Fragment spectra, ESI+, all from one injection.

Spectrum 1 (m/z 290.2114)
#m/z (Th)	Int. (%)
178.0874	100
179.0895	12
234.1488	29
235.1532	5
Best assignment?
Ion formula C18H28NO2+; adduct and structure open. Estimated probability 0.98. Observed at 341 s.
Peak formulas, by exact mass: 178.0874 C10H12NO2+ | 234.1488 C14H20NO2+

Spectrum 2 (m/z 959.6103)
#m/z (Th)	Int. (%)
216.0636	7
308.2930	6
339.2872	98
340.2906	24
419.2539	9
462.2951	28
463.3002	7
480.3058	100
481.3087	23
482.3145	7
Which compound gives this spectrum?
Ion formula C46H93N2O14P2+; adduct and structure open. Estimated probability 0.97. Observed at 360 s.
Peak formulas, by exact mass: 216.0636 C5H15NO6P+ | 308.2930 C20H38NO+ | 339.2872 C21H39O3+

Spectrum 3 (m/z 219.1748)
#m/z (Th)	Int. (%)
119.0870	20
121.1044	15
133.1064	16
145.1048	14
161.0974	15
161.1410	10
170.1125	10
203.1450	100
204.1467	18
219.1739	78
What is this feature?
Ion formula C15H23O+; adduct and structure open. Estimated probability 0.93. Observed at 282 s.
Peak formulas, by exact mass: 119.0870 C9H11+ | 161.0974 C11H13O+ | 203.1450 C14H19O+ | 219.1739 C15H23O+ (precursor)

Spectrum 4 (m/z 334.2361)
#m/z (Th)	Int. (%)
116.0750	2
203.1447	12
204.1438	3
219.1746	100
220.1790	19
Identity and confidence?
Ion formula C20H32NO3+; adduct and structure open. Estimated probability 1.00. Observed at 260 s.
Peak formulas, by exact mass: 203.1447 C14H19O+ | 219.1746 C15H23O+

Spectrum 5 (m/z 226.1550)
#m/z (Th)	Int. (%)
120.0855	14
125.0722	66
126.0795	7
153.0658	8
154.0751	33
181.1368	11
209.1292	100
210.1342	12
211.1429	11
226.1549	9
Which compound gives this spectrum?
Likely formula C11H19N3O2 ([M+H]+, ion C11H20N3O2+). Likely class: Carboxylic acids and derivatives. Estimated probability 0.87. Observed at 31 s.
Candidates for C11H19N3O2 [M+H]+, with the chance of each: NCCCCC1NC(=O)C2CCCN2C1=O: 0.39 | none of these: 0.61
Peak formulas, by exact mass: 125.0722 C6H9N2O+ | 153.0658 C7H9N2O2+ | 209.1292 C11H17N2O2+ | 226.1549 C11H20N3O2+ (precursor)

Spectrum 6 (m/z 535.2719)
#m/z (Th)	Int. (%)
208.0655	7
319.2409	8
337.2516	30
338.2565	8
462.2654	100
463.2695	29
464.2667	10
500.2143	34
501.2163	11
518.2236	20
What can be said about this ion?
Ion formula C27H44NaO7S+; adduct and structure open. This ion alone may not settle the call. Estimated probability 0.94. Observed at 222 s.

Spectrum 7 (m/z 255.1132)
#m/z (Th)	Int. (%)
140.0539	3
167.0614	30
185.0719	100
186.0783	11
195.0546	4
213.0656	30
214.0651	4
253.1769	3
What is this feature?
Likely formula C15H14N2O2 ([M+H]+, ion C15H15N2O2+). Estimated probability 0.99. Observed at 257 s.
Candidates for C15H14N2O2 [M+H]+, with the chance of each: propyl 9H-pyrido[3,4-b]indole-3-carboxylate, CCCOC(=O)c1cc2c(cn1)[nH]c1ccccc12: 0.30 | propan-2-yl 9H-pyrido[3,4-b]indole-3-carboxylate, CC(C)OC(=O)c1cc2c(cn1)[nH]c1ccccc12: 0.17 | propyl 9H-pyrido[3,4-b]indole-4-carboxylate, CCCOC(=O)c1cncc2[nH]c3ccccc3c12: 0.04 | propyl 9H-pyrido[3,4-b]indole-1-carboxylate, CCCOC(=O)c1nccc2c1[nH]c1ccccc12: 0.03 | none of these: 0.46
Peak formulas, by exact mass: 167.0614 C11H7N2+ | 185.0719 C11H9N2O+ | 213.0656 C12H9N2O2+

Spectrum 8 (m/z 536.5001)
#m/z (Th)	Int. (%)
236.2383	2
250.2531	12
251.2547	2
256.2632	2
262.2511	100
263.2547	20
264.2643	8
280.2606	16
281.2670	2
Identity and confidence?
Likely formula C34H65NO3 ([M+H]+, ion C34H66NO3+). Likely class: Sphingolipids. Estimated probability 0.99. Observed at 544 s.
Peak formulas, by exact mass: 250.2531 C17H32N+ | 262.2511 C18H32N+

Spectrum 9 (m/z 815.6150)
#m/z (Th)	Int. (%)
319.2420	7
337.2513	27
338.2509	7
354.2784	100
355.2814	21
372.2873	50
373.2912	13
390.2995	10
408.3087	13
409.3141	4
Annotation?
Ion formula C48H83N2O8+; adduct and structure open. Estimated probability 0.92. Observed at 276 s.
Candidates for C24H41NO4 [2M+H]+, with the chance of each: CC(CCC(N)=O)C1CCC2C3C(O)CC4CC(O)CCC4(C)C3CC(O)C12C: 0.30 | none of these: 0.70
Peak formulas, by exact mass: 338.2509 C23H32NO+ | 354.2784 C24H36NO+ | 390.2995 C24H40NO3+

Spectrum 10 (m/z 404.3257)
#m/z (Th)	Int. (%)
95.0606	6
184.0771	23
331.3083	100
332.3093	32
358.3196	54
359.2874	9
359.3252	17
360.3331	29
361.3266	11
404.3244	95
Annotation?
Likely formula C24H41N3O2 ([M+H]+, ion C24H42N3O2+). Likely class: Carboxylic acids and derivatives. Estimated probability 0.91. Observed at 315 s.
Candidates for C24H41N3O2 [M+H]+, with the chance of each: CCCCCCCCC=CCCCCCCCC1NC(C(=O)O)Cc2[nH]cnc21 (in silico): 0.20 | none of these: 0.80
Peak formulas, by exact mass: 95.0606 C5H7N2+ | 184.0771 C12H10NO+ | 331.3083 C22H39N2+ | 358.3196 C23H40N3+ | 361.3266 C23H41N2O+ | 404.3244 C24H42N3O2+ (precursor)

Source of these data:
Source given for the study: animalia
MS platform: maXis
Preparation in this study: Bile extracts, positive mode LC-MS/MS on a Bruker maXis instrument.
Material: bile
Method: positive mode LC-MS/MS, maXis
Dataset: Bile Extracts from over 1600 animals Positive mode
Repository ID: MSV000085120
